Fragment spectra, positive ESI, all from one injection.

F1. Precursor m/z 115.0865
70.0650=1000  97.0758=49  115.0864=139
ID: Ion formula C5H11N2O+; adduct and structure open. Likely class: Carboxylic acids and derivatives. RT = 13.7 min Energy setting: 50.
Possible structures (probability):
3-aminopiperidin-2-one, NC1CCCNC1=O as [M+H]+: 27%
Ornithine, NCCCC(N)C(=O)O as [M+H-H2O]+: 27%
prolinamide, NC(=O)C1CCCN1 as [M+H]+: 7%
none of these: 39%
Assigned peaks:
115.0864 = precursor
97.0758 = C5H9N2+ (H2O lost)
70.0650 = C4H8N+ (CH3NO lost)

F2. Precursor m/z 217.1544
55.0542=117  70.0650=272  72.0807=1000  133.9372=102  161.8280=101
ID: C10H21N2O3+; most likely C10H20N2O3 as [M+H]+. No structure assigned. Likely class: Carboxylic acids and derivatives. RT = 13.7 min Energy setting: 50.
Possible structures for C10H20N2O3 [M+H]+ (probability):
Valylvaline, CC(C)C(N)C(=O)NC(C(=O)O)C(C)C: 42%
2-(2-aminopentanoylamino)-3-methylbutanoic acid, CCCC(N)C(=O)NC(C(=O)O)C(C)C: 3%
none of these: 55%
Assigned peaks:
72.0807 = C4H10N+ (C6H11NO3 lost)
70.0650 = C4H8N+ (C6H13NO3 lost)
55.0542 = C4H7+ (C6H14N2O3 lost)

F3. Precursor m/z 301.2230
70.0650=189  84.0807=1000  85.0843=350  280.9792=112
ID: Ion formula C14H29N4O3+; adduct and structure open. Another ion of the same compound would help confirm this. RT = 13.7 min Energy setting: 50.
Assigned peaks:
84.0807 = C5H10N+
70.0650 = C4H8N+

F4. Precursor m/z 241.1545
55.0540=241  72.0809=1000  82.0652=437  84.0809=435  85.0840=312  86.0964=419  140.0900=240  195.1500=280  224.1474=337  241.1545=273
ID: C12H21N2O3+; most likely C12H20N2O3 as [M+H]+. No structure assigned. Likely class: Carboxylic acids and derivatives. RT = 13.7 min Energy setting: 50.
Assigned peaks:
241.1545 = precursor
195.1500 = C11H19N2O+ (CH2O2 lost)
86.0964 = C5H12N+ (C7H9NO3 lost)
84.0809 = C5H10N+ (C7H11NO3 lost)
82.0652 = C5H8N+ (C7H13NO3 lost)
72.0809 = C4H10N+ (C8H11NO3 lost)
55.0540 = C4H7+ (C8H14N2O3 lost)

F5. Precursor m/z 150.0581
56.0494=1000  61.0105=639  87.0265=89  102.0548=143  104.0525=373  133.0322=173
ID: [M+H]+ of Methionine (C5H11NO2S); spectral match. CSCCC(N)C(=O)O. Compound class: Organic acids and derivatives > Carboxylic acids and derivatives. RT = 13.7 min Energy setting: 50.
Assigned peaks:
133.0322 = C5H9O2S+ (NH3 lost)
104.0525 = C4H10NS+ (CH2O2 lost)
102.0548 = C4H8NO2+ (CH4S lost)
61.0105 = C2H5S+ (C3H7NO2 lost)
56.0494 = C3H6N+ (C2H6O2S lost)

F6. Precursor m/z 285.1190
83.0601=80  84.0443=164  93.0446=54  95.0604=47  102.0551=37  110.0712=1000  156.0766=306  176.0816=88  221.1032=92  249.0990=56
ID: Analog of Ser-His (NC(CO)C(=O)NC(Cc1cnc[nH]1)C(=O)O); mass difference +42.0106, +C2H2O. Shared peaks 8, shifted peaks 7. That gives C11H16N4O5 ([M+H]+). The formula is firmer than the structure. RT = 13.7 min Energy setting: 50.
Assigned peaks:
249.0990 = C11H13N4O3+ (2 H2O lost)
221.1032 = C10H13N4O2+ (CH2O2 + H2O lost)
176.0816 = C9H10N3O+ (C2H7NO4 lost)
156.0766 = C6H10N3O2+ (C5H7NO3 lost)
110.0712 = C5H8N3+ (C6H9NO5 lost)
102.0551 = C4H8NO2+ (C7H9N3O3 lost)
95.0604 = C5H7N2+ (C6H10N2O5 lost)
93.0446 = C5H5N2+ (C6H12N2O5 lost)
84.0443 = C4H6NO+
83.0601 = C4H7N2+

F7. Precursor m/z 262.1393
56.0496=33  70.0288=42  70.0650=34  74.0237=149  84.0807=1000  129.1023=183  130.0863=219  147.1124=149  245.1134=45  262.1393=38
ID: C10H20N3O5+; most likely C10H19N3O5 as [M+H]+. No structure assigned. Likely class: Carboxylic acids and derivatives. RT = 13.7 min Energy setting: 50.
Possible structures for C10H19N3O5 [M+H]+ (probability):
Aspartylysine, NCCCCC(NC(=O)CC(N)C(=O)O)C(=O)O: 48%
Alpha-Aspartyl-lysine, NCCCCC(NC(=O)C(N)CC(=O)O)C(=O)O: 3%
none of these: 49%
Assigned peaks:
262.1393 = precursor
245.1134 = C10H17N2O5+ (NH3 lost)
147.1124 = C6H15N2O2+ (C4H5NO3 lost)
130.0863 = C6H12NO2+ (C4H8N2O3 lost)
129.1023 = C6H13N2O+ (C4H7NO4 lost)
84.0807 = C5H10N+ (C5H10N2O5 lost)
74.0237 = C2H4NO2+ (C8H16N2O3 lost)
70.0288 = C3H4NO+ (C7H16N2O4 lost)

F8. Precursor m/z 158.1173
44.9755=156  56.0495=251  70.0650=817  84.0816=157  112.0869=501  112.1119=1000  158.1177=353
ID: C8H16NO2+; most likely C8H15NO2 as [M+H]+. No structure assigned. Likely class: Carboxylic acids and derivatives. RT = 13.7 min Energy setting: 50.
Assigned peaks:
158.1177 = precursor
112.1119 = C7H14N+ (CH2O2 lost)
84.0816 = C5H10N+ (C3H6O2 lost)
70.0650 = C4H8N+ (C4H8O2 lost)
56.0495 = C3H6N+ (C5H10O2 lost)

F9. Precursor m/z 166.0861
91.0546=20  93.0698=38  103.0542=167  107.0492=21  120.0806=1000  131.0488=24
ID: [M+H]+ of Phenylalanine (C9H11NO2); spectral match. NC(Cc1ccccc1)C(=O)O. Belongs to Carboxylic acids and derivatives. RT = 13.7 min Energy setting: 50.
Assigned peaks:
131.0488 = C9H7O+ (H2O + NH3 lost)
120.0806 = C8H10N+ (CH2O2 lost)
107.0492 = C7H7O+ (C2H5NO lost)
103.0542 = C8H7+ (CH5NO2 lost)
93.0698 = C7H9+ (C2H3NO2 lost)
91.0546 = C7H7+ (C2H5NO2 lost)

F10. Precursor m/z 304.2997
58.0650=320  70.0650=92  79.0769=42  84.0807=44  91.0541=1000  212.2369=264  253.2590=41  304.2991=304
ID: Ion formula C21H38N+; adduct and structure open. Likely class: Benzene and substituted derivatives. RT = 13.7 min Energy setting: 50.
Assigned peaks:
304.2991 = precursor
212.2369 = C14H30N+ (C7H8 lost)
91.0541 = C7H7+
84.0807 = C5H10N+
70.0650 = C4H8N+
58.0650 = C3H8N+

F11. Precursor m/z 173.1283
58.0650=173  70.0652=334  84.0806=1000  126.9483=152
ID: C8H17N2O2+; most likely C8H16N2O2 as [M+H]+. No structure assigned. RT = 13.7 min Energy setting: 50.
Assigned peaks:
84.0806 = C5H10N+ (C3H7NO2 lost)
70.0652 = C4H8N+ (C4H9NO2 lost)
58.0650 = C3H8N+ (C5H9NO2 lost)

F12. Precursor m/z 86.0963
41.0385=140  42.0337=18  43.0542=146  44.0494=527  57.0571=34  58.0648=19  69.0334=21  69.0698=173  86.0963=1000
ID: Ion formula C5H12N+; adduct and structure open. Possibly formed in the source. RT = 13.7 min Energy setting: 50.
Assigned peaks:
86.0963 = precursor
69.0698 = C5H9+ (NH3 lost)
44.0494 = C2H6N+ (C3H6 lost)
43.0542 = C3H7+ (C2H5N lost)
41.0385 = C3H5+ (C2H7N lost)

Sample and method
Species: Escherichia coli
MS platform: Thermo Orbitrap Exploris 240
Strain: clinical isolate
Dose: 4x MIC
Time: 0 h
Material: culture supernatant
Study: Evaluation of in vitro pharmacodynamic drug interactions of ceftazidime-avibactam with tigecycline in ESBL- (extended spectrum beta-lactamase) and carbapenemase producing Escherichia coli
